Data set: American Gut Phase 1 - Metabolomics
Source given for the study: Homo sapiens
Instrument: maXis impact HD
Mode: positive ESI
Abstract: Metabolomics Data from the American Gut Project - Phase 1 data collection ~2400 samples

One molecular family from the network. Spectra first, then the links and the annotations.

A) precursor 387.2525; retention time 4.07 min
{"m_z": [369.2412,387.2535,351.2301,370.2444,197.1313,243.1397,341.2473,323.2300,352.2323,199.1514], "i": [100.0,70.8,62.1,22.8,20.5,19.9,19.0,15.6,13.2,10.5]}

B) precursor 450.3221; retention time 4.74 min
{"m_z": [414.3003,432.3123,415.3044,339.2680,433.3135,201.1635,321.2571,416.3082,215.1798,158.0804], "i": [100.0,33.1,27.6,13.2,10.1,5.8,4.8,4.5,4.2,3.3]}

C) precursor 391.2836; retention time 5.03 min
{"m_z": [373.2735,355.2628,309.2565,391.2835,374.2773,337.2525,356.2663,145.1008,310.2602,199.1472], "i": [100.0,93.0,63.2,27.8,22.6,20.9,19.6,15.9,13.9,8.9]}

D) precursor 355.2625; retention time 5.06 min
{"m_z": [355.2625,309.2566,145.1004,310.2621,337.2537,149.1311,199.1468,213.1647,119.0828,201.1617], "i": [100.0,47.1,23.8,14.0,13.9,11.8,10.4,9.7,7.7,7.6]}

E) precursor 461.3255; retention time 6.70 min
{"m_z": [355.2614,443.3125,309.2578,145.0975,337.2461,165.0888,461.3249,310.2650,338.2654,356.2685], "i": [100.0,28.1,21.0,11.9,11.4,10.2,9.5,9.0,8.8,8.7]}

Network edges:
C - A: 4.0311 (+H4)
C - D: 36.0211 (+H4O2)
B - C: 59.0384 (+C2H5NO)
E - C: 70.0418 (+C4H6O)

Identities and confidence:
C: Neutral formula C24H38O4 ([M+H]+); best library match 12-Ketolithocholic acid, SMILES C1(=O)CC2C(CCC3CC(O)CCC32C)C2CCC(C(C)CCC(=O)O)C12C. Class: Lipids and lipid-like molecules > Steroids and steroid derivatives.
A: Level 3: related to the [M+H-H2O]+ ion of Dehydrocholic acid, CC(CCC(=O)O)C1CCC2C3C(=O)CC4CC(=O)CCC4(C)C3CC(=O)C12C, with +H2 (+2.0157 Da). Ion formula C24H35O4+. The link is tentative.
D: Composition C24H35O2+; not identified further. Class: Steroids and steroid derivatives.
B: Neutral losses: H4O2 (two waters) to 414.3003. [M+H]+ of Glycoursodeoxycholic acid (C26H43NO5); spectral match. CC(CCC(=O)NCC(=O)O)C1CCC2C3C(O)CC4CC(O)CCC4(C)C3CCC12C. Class: Lipids and lipid-like molecules > Steroids and steroid derivatives.
E: Composition C28H45O5+; not identified further. Class: Steroids and steroid derivatives.
